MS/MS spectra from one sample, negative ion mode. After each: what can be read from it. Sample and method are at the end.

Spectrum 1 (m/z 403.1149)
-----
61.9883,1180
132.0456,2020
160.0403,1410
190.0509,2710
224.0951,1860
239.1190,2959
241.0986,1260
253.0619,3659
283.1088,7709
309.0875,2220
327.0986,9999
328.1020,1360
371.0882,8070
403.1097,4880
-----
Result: The ion is C19H19N2O8-. Collision energy 27.5.
Annotated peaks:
- m/z 132.0456 C8H6NO-
- m/z 160.0403 C9H6NO2-
- m/z 190.0509 C10H8NO3-
- m/z 224.0951 C14H12N2O-•
- m/z 239.1190 C15H15N2O-
- m/z 241.0986 C14H13N2O2-
- m/z 253.0619 C14H9N2O3-
- m/z 283.1088 C16H15N2O3-
- m/z 327.0986 C17H15N2O5- (C2H4O3 lost)
- m/z 371.0882 C18H15N2O7- (CH4O lost)

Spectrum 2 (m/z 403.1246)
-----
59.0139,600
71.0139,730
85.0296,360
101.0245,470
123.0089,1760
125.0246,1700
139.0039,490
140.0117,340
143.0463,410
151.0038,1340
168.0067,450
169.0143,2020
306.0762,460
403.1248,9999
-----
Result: C17H23O11-; most likely C17H24O11 as [M-H]-. No structure assigned. Collision energy 27.5.
Annotated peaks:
- m/z 59.0139 C2H3O2-
- m/z 71.0139 C3H3O2-
- m/z 85.0296 C4H5O2-
- m/z 101.0245 C4H5O3-
- m/z 125.0246 C6H5O3-
- m/z 140.0117 C6H4O4-•
- m/z 168.0067 C7H4O5-•
- m/z 169.0143 C7H5O5-
- m/z 403.1248 C17H23O11- precursor
Structure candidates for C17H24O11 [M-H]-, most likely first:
- CC(O)C(C)OC1OC(COC(=O)c2cc(O)c(O)c(O)c2)C(O)C(O)C1O (in silico), p=0.15
- not listed, p=0.85

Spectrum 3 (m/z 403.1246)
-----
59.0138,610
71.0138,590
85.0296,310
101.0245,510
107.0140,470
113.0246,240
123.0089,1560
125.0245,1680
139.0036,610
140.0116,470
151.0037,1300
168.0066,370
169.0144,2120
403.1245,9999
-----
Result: C17H23O11-; most likely C17H24O11 as [M-H]-. No structure assigned. Collision energy 27.5.
Annotated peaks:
- m/z 59.0138 C2H3O2-
- m/z 71.0138 C3H3O2-
- m/z 85.0296 C4H5O2-
- m/z 101.0245 C4H5O3-
- m/z 113.0246 C5H5O3-
- m/z 125.0245 C6H5O3-
- m/z 140.0116 C6H4O4-•
- m/z 168.0066 C7H4O5-•
- m/z 169.0144 C7H5O5-
- m/z 403.1245 C17H23O11- precursor
Structure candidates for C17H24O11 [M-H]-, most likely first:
- CC(O)C(C)OC1OC(COC(=O)c2cc(O)c(O)c(O)c2)C(O)C(O)C1O (in silico), p=0.15
- not listed, p=0.85

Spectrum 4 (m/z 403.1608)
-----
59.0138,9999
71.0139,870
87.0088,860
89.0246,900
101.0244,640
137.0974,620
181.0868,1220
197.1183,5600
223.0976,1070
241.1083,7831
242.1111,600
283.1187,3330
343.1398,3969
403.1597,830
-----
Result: The ion is C18H27O10-. Collision energy 27.5.
Annotated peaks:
- m/z 59.0138 C2H3O2-
- m/z 71.0139 C3H3O2-
- m/z 87.0088 C3H3O3-
- m/z 89.0246 C3H5O3-
- m/z 101.0244 C4H5O3-
- m/z 137.0974 C9H13O-
- m/z 181.0868 C10H13O3-
- m/z 197.1183 C11H17O3-
- m/z 223.0976 C12H15O4-
- m/z 241.1083 C12H17O5-
- m/z 283.1187 C14H19O6-
- m/z 343.1398 C16H23O8- (C2H4O2 lost)
- m/z 403.1597 C18H27O10- precursor

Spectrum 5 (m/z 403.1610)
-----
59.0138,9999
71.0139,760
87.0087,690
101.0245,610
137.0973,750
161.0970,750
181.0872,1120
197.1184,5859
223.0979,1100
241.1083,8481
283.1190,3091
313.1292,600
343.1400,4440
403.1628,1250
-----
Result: The ion is C18H27O10-. Collision energy 27.5.
Annotated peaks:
- m/z 59.0138 C2H3O2-
- m/z 71.0139 C3H3O2-
- m/z 87.0087 C3H3O3-
- m/z 101.0245 C4H5O3-
- m/z 137.0973 C9H13O-
- m/z 161.0970 C11H13O-
- m/z 181.0872 C10H13O3-
- m/z 197.1184 C11H17O3-
- m/z 223.0979 C12H15O4-
- m/z 241.1083 C12H17O5-
- m/z 283.1190 C14H19O6-
- m/z 313.1292 C15H21O7- (C3H6O3 lost)
- m/z 343.1400 C16H23O8- (C2H4O2 lost)
- m/z 403.1628 C18H27O10- precursor

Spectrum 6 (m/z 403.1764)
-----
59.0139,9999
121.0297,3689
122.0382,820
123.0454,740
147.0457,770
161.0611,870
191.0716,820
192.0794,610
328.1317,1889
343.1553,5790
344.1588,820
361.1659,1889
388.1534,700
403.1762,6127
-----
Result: The ion is C22H27O7-. Collision energy 27.5.
Annotated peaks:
- m/z 59.0139 C2H3O2-
- m/z 121.0297 C7H5O2-
- m/z 123.0454 C7H7O2-
- m/z 147.0457 C9H7O2-
- m/z 161.0611 C10H9O2-
- m/z 191.0716 C11H11O3-
- m/z 328.1317 C19H20O5-•
- m/z 343.1553 C20H23O5- (C2H4O2 lost)
- m/z 361.1659 C20H25O6- (C2H2O lost)
- m/z 403.1762 C22H27O7- precursor

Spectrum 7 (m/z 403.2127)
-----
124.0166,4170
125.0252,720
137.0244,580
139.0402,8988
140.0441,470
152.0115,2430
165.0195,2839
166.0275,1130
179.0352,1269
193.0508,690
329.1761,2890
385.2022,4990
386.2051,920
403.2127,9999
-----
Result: The ion is C23H31O6-. Collision energy 27.5.
Annotated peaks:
- m/z 124.0166 C6H4O3-•
- m/z 125.0252 C6H5O3-
- m/z 137.0244 C7H5O3-
- m/z 139.0402 C7H7O3-
- m/z 152.0115 C7H4O4-•
- m/z 165.0195 C8H5O4-
- m/z 166.0275 C8H6O4-•
- m/z 179.0352 C9H7O4-
- m/z 193.0508 C10H9O4-
- m/z 329.1761 C20H25O4- (C3H6O2 lost)
- m/z 385.2022 C23H29O5- (H2O lost)
- m/z 403.2127 C23H31O6- precursor

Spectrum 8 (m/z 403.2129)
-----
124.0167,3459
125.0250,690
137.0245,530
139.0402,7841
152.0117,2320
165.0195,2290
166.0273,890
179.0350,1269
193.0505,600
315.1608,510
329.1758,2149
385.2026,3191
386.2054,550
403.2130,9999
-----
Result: The ion is C23H31O6-. Collision energy 27.5.
Annotated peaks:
- m/z 124.0167 C6H4O3-•
- m/z 125.0250 C6H5O3-
- m/z 137.0245 C7H5O3-
- m/z 139.0402 C7H7O3-
- m/z 152.0117 C7H4O4-•
- m/z 165.0195 C8H5O4-
- m/z 166.0273 C8H6O4-•
- m/z 179.0350 C9H7O4-
- m/z 193.0505 C10H9O4-
- m/z 315.1608 C19H23O4- (C4H8O2 lost)
- m/z 329.1758 C20H25O4- (C3H6O2 lost)
- m/z 385.2026 C23H29O5- (H2O lost)
- m/z 403.2130 C23H31O6- precursor

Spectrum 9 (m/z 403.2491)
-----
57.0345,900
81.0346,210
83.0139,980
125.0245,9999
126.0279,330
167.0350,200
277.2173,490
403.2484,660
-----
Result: The ion is C24H35O5-. Collision energy 27.5.
Annotated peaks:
- m/z 57.0345 C3H5O-
- m/z 83.0139 C4H3O2-
- m/z 125.0245 C6H5O3-
- m/z 277.2173 C18H29O2-
- m/z 403.2484 C24H35O5- precursor

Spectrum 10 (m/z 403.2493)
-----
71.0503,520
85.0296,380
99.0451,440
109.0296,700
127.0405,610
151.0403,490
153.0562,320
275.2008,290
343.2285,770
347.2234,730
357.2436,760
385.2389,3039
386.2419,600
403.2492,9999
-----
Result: The ion is C24H35O5-. Collision energy 27.5.
Annotated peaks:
- m/z 71.0503 C4H7O-
- m/z 85.0296 C4H5O2-
- m/z 99.0451 C5H7O2-
- m/z 109.0296 C6H5O2-
- m/z 127.0405 C6H7O3-
- m/z 151.0403 C8H7O3-
- m/z 153.0562 C8H9O3-
- m/z 343.2285 C22H31O3- (C2H4O2 lost)
- m/z 347.2234 C21H31O4- (C3H4O lost)
- m/z 357.2436 C23H33O3- (CH2O2 lost)
- m/z 385.2389 C24H33O4- (H2O lost)
- m/z 403.2492 C24H35O5- precursor

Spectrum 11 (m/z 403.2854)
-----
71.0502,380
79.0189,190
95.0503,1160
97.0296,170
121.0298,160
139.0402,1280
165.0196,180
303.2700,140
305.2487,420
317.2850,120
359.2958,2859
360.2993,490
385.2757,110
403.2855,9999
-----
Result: C25H39O4-; most likely C25H40O4 as [M-H]-. No structure assigned. Class: Organooxygen compounds. Collision energy 27.5.
Annotated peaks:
- m/z 71.0502 C4H7O-
- m/z 79.0189 C5H3O-
- m/z 95.0503 C6H7O-
- m/z 97.0296 C5H5O2-
- m/z 121.0298 C7H5O2-
- m/z 139.0402 C7H7O3-
- m/z 165.0196 C8H5O4-
- m/z 303.2700 C21H35O-
- m/z 305.2487 C20H33O2- (C5H6O2 lost)
- m/z 317.2850 C22H37O- (C3H2O3 lost)
- m/z 359.2958 C24H39O2- (CO2 lost)
- m/z 403.2855 C25H39O4- precursor
Structure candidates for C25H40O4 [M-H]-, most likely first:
- CCCCCCCCC=CCCCCCCCC(=O)c1c(O)cc(O)c(C)c1O (in silico), p=0.22
- not listed, p=0.78

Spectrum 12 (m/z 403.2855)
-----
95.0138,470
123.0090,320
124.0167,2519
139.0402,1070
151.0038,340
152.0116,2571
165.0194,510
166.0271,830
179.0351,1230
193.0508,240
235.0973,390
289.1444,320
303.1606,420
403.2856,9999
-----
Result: C25H39O4-; most likely C25H40O4 as [M-H]-. No structure assigned. Collision energy 27.5.
Annotated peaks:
- m/z 95.0138 C5H3O2-
- m/z 124.0167 C6H4O3-•
- m/z 139.0402 C7H7O3-
- m/z 152.0116 C7H4O4-•
- m/z 165.0194 C8H5O4-
- m/z 166.0271 C8H6O4-•
- m/z 179.0351 C9H7O4-
- m/z 193.0508 C10H9O4-
- m/z 235.0973 C13H15O4-
- m/z 289.1444 C17H21O4-
- m/z 303.1606 C18H23O4-
- m/z 403.2856 C25H39O4- precursor
Structure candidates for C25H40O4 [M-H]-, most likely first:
- CCCCC=CCCCCCCCCCCCCCC1=C(O)C(=O)C=C(O)C1=O, p=0.14
- 1-(2,4-dihydroxy-6-methoxyphenyl)octadec-14-en-1-one, CCCC=CCCCCCCCCCCCCC(=O)c1c(O)cc(O)cc1OC, p=0.04
- 1-(2,4-dihydroxy-6-methoxyphenyl)octadec-10-en-1-one, CCCCCCCC=CCCCCCCCCC(=O)c1c(O)cc(O)cc1OC, p=0.04
- not listed, p=0.78

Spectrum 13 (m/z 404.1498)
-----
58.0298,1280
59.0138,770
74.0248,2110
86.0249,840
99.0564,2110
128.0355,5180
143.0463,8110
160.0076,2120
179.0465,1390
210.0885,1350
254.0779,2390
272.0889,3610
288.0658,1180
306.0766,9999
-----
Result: C16H26N3O7S-; most likely C16H27N3O7S as [M-H]-. No structure assigned. Class: Carboxylic acids and derivatives. Collision energy 27.5.
Annotated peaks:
- m/z 58.0298 C2H4NO-
- m/z 59.0138 C2H3O2-
- m/z 74.0248 C2H4NO2-
- m/z 86.0249 C3H4NO2-
- m/z 99.0564 C4H7N2O-
- m/z 128.0355 C5H6NO3-
- m/z 143.0463 C5H7N2O3-
- m/z 160.0076 C5H6NO3S-
- m/z 179.0465 C8H7N2O3-
- m/z 210.0885 C9H12N3O3-
- m/z 254.0779 C10H12N3O5-
- m/z 272.0889 C10H14N3O6-
- m/z 288.0658 C10H14N3O5S-
- m/z 306.0766 C10H16N3O6S- (C6H10O lost)
Structure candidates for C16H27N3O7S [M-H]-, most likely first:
- CCCC(CC=O)SCC(NC(=O)CCC(N)C(=O)O)C(=O)NCC(=O)O, p=0.20
- not listed, p=0.80

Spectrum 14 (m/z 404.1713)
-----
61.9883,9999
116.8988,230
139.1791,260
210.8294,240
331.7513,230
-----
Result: The ion is C21H26NO7-. Collision energy 27.5.

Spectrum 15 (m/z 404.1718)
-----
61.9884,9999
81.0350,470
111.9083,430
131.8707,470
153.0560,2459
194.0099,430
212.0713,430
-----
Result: The ion is C21H26NO7-. Collision energy 27.5.
Annotated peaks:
- m/z 81.0350 C5H5O-
- m/z 153.0560 C8H9O3-
- m/z 212.0713 C13H10NO2-

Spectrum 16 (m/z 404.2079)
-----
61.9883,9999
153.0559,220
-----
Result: Best ion formula, uncertain: C22H30NO6-. Collision energy 27.5.

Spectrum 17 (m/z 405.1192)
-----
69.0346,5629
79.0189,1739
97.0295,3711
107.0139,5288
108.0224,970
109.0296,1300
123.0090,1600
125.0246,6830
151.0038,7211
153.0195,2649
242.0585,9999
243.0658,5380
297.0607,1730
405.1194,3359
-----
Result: Level 3: C20H22O9 | [M-H]- | trichocarpin or isomer | O=C(OCc1ccccc1)c1cc(O)ccc1OC1OC(CO)C(O)C(O)C1O. Collision energy 27.5.
Annotated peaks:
- m/z 79.0189 C5H3O-
- m/z 153.0195 C7H5O4-
- m/z 242.0585 C14H10O4-•
- m/z 243.0658 C14H11O4-
- m/z 405.1194 C20H21O9- precursor

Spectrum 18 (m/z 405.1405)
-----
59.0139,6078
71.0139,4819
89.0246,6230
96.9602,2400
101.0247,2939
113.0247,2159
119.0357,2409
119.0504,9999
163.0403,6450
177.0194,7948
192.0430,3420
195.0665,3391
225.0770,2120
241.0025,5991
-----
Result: The ion is C17H25O11-. Collision energy 27.5.
Annotated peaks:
- m/z 59.0139 C2H3O2-
- m/z 71.0139 C3H3O2-
- m/z 89.0246 C3H5O3-
- m/z 101.0247 C4H5O3-
- m/z 113.0247 C5H5O3-
- m/z 119.0357 C4H7O4-
- m/z 119.0504 C8H7O-
- m/z 163.0403 C9H7O3-
- m/z 177.0194 C9H5O4-
- m/z 192.0430 C10H8O4-•
- m/z 195.0665 C10H11O4-
- m/z 225.0770 C11H13O5-

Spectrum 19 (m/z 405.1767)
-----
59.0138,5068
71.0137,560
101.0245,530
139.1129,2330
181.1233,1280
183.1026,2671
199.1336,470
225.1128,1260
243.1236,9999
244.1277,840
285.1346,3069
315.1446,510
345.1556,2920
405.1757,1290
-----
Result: The ion is C18H29O10-. Collision energy 27.5.
Annotated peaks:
- m/z 59.0138 C2H3O2-
- m/z 71.0137 C3H3O2-
- m/z 101.0245 C4H5O3-
- m/z 139.1129 C9H15O-
- m/z 181.1233 C11H17O2-
- m/z 183.1026 C10H15O3-
- m/z 199.1336 C11H19O3-
- m/z 225.1128 C12H17O4-
- m/z 243.1236 C12H19O5-
- m/z 285.1346 C14H21O6-
- m/z 315.1446 C15H23O7- (C3H6O3 lost)
- m/z 345.1556 C16H25O8- (C2H4O2 lost)
- m/z 405.1757 C18H29O10- precursor

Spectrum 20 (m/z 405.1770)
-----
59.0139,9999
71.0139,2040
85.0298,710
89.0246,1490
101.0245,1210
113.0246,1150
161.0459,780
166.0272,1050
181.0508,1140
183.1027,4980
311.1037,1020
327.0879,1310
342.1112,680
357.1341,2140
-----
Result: The ion is C18H29O10-. Collision energy 27.5.
Annotated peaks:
- m/z 59.0139 C2H3O2-
- m/z 71.0139 C3H3O2-
- m/z 85.0298 C4H5O2-
- m/z 89.0246 C3H5O3-
- m/z 101.0245 C4H5O3-
- m/z 113.0246 C5H5O3-
- m/z 161.0459 C6H9O5-
- m/z 166.0272 C8H6O4-•
- m/z 181.0508 C9H9O4-
- m/z 183.1027 C10H15O3-

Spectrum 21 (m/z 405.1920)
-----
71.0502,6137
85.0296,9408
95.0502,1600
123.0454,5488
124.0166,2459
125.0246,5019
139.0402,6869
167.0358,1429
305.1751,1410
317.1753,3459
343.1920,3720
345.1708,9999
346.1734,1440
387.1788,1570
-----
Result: The ion is C22H29O7-. Collision energy 27.5.
Annotated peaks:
- m/z 71.0502 C4H7O-
- m/z 85.0296 C4H5O2-
- m/z 95.0502 C6H7O-
- m/z 123.0454 C7H7O2-
- m/z 124.0166 C6H4O3-•
- m/z 125.0246 C6H5O3-
- m/z 139.0402 C7H7O3-
- m/z 167.0358 C8H7O4-
- m/z 343.1920 C21H27O4- (CH2O3 lost)
- m/z 345.1708 C20H25O5- (C2H4O2 lost)

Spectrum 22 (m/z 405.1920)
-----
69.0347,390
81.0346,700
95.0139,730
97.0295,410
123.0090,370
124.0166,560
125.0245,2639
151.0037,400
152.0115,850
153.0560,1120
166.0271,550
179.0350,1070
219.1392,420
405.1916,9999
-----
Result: C22H29O7-; most likely C22H30O7 as [M-H]-. No structure assigned. Collision energy 27.5.
Annotated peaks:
- m/z 69.0347 C4H5O-
- m/z 81.0346 C5H5O-
- m/z 95.0139 C5H3O2-
- m/z 97.0295 C5H5O2-
- m/z 124.0166 C6H4O3-•
- m/z 125.0245 C6H5O3-
- m/z 152.0115 C7H4O4-•
- m/z 153.0560 C8H9O3-
- m/z 166.0271 C8H6O4-•
- m/z 179.0350 C9H7O4-
- m/z 219.1392 C14H19O2-
- m/z 405.1916 C22H29O7- precursor

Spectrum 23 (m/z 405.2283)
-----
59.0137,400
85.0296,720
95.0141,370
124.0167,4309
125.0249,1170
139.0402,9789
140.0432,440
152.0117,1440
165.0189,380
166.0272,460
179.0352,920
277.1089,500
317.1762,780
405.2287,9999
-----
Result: C23H33O6-; most likely C23H34O6 as [M-H]-. No structure assigned. Collision energy 27.5.
Annotated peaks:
- m/z 59.0137 C2H3O2-
- m/z 85.0296 C4H5O2-
- m/z 124.0167 C6H4O3-•
- m/z 125.0249 C6H5O3-
- m/z 139.0402 C7H7O3-
- m/z 152.0117 C7H4O4-•
- m/z 179.0352 C9H7O4-
- m/z 277.1089 C15H17O5-
- m/z 317.1762 C19H25O4- (C4H8O2 lost)
- m/z 405.2287 C23H33O6- precursor

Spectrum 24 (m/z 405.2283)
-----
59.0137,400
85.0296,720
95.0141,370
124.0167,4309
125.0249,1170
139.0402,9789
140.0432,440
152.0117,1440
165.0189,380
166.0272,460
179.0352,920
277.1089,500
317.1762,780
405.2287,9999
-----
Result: C23H33O6-; most likely C23H34O6 as [M-H]-. No structure assigned. Collision energy 27.5.
Annotated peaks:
- m/z 59.0137 C2H3O2-
- m/z 85.0296 C4H5O2-
- m/z 124.0167 C6H4O3-•
- m/z 125.0249 C6H5O3-
- m/z 139.0402 C7H7O3-
- m/z 152.0117 C7H4O4-•
- m/z 179.0352 C9H7O4-
- m/z 277.1089 C15H17O5-
- m/z 317.1762 C19H25O4- (C4H8O2 lost)
- m/z 405.2287 C23H33O6- precursor

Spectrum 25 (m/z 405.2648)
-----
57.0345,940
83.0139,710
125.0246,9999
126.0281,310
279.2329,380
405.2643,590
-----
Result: The ion is C24H37O5-. Collision energy 27.5.
Annotated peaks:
- m/z 57.0345 C3H5O-
- m/z 83.0139 C4H3O2-
- m/z 125.0246 C6H5O3-
- m/z 405.2643 C24H37O5- precursor

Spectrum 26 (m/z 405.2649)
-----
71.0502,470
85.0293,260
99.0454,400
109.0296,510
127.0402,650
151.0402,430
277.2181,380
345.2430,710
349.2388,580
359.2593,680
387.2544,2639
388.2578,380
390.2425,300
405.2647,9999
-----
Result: The ion is C24H37O5-. Collision energy 27.5.
Annotated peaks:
- m/z 71.0502 C4H7O-
- m/z 85.0293 C4H5O2-
- m/z 99.0454 C5H7O2-
- m/z 109.0296 C6H5O2-
- m/z 127.0402 C6H7O3-
- m/z 151.0402 C8H7O3-
- m/z 277.2181 C18H29O2-
- m/z 349.2388 C21H33O4- (C3H4O lost)
- m/z 359.2593 C23H35O3- (CH2O2 lost)
- m/z 387.2544 C24H35O4- (H2O lost)
- m/z 390.2425 C23H34O5-•
- m/z 405.2647 C24H37O5- precursor

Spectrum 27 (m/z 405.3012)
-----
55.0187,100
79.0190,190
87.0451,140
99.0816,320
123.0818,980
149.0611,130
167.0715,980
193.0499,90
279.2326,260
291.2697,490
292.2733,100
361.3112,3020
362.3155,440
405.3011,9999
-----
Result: The ion is C25H41O4-. Collision energy 27.5.
Annotated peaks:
- m/z 79.0190 C5H3O-
- m/z 87.0451 C4H7O2-
- m/z 99.0816 C6H11O-
- m/z 123.0818 C8H11O-
- m/z 149.0611 C9H9O2-
- m/z 167.0715 C9H11O3-
- m/z 279.2326 C18H31O2-
- m/z 291.2697 C20H35O-
- m/z 361.3112 C24H41O2- (CO2 lost)
- m/z 405.3011 C25H41O4- precursor

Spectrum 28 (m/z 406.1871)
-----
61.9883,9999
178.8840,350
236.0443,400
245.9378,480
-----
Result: The ion is C21H28NO7-. Collision energy 27.5.

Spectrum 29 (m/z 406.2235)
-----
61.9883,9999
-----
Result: The ion is C22H32NO6-. Collision energy 27.5.

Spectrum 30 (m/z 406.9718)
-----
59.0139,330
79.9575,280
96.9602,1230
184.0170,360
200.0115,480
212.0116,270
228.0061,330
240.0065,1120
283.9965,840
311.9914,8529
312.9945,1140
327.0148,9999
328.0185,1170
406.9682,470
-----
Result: C16H7O11S-; most likely C16H8O11S as [M-H]-. No structure assigned. Collision energy 27.5.
Structure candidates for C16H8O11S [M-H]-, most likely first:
- COc1c(OS(=O)(=O)O)cc2c(=O)oc3c4c(cc5c(=O)oc1c2c35)OCO4 (in silico), p=0.09
- COc1cc2c(=O)oc3c4c(cc5c(=O)oc(c1OS(=O)(=O)O)c2c35)OCO4 (in silico), p=0.03
- not listed, p=0.88

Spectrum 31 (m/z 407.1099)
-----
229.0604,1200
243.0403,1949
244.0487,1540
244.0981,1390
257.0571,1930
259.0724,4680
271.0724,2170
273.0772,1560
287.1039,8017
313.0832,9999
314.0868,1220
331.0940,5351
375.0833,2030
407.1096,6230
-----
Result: C18H19N2O9-; most likely C18H20N2O9 as [M-H]-. No structure assigned. Collision energy 27.5.
Annotated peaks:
- m/z 229.0604 C9H11NO6-•
- m/z 244.0487 C12H8N2O4-•
- m/z 244.0981 C14H14NO3-
- m/z 257.0571 C13H9N2O4-
- m/z 259.0724 C13H11N2O4-
- m/z 271.0724 C14H11N2O4-
- m/z 273.0772 C15H13O5-
- m/z 287.1039 C15H15N2O4-
- m/z 313.0832 C16H13N2O5- (C2H6O4 lost)
- m/z 331.0940 C16H15N2O6- (C2H4O3 lost)
- m/z 375.0833 C17H15N2O8- (CH4O lost)
- m/z 407.1096 C18H19N2O9- precursor

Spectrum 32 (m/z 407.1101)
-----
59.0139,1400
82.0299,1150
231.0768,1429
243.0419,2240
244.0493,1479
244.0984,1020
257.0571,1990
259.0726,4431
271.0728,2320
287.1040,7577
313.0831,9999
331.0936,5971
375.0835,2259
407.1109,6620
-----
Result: C18H19N2O9-; most likely C18H20N2O9 as [M-H]-. No structure assigned. Collision energy 27.5.
Annotated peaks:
- m/z 59.0139 C2H3O2-
- m/z 82.0299 C4H4NO-
- m/z 243.0419 C12H7N2O4-
- m/z 244.0493 C12H8N2O4-•
- m/z 244.0984 C14H14NO3-
- m/z 257.0571 C13H9N2O4-
- m/z 259.0726 C13H11N2O4-
- m/z 271.0728 C14H11N2O4-
- m/z 287.1040 C15H15N2O4-
- m/z 313.0831 C16H13N2O5- (C2H6O4 lost)
- m/z 331.0936 C16H15N2O6- (C2H4O3 lost)
- m/z 375.0835 C17H15N2O8- (CH4O lost)
- m/z 407.1109 C18H19N2O9- precursor

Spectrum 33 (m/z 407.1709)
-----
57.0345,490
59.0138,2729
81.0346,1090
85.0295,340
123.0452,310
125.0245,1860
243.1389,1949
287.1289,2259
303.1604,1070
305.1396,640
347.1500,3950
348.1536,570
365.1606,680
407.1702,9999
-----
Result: The ion is C21H27O8-. Collision energy 27.5.
Annotated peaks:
- m/z 57.0345 C3H5O-
- m/z 59.0138 C2H3O2-
- m/z 81.0346 C5H5O-
- m/z 85.0295 C4H5O2-
- m/z 123.0452 C7H7O2-
- m/z 125.0245 C6H5O3-
- m/z 243.1389 C16H19O2-
- m/z 287.1289 C17H19O4-
- m/z 303.1604 C18H23O4-
- m/z 305.1396 C17H21O5-
- m/z 347.1500 C19H23O6- (C2H4O2 lost)
- m/z 365.1606 C19H25O7- (C2H2O lost)
- m/z 407.1702 C21H27O8- precursor

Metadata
Source given for the study: Syzygium hancei
Instrument: Q Exactive
Project: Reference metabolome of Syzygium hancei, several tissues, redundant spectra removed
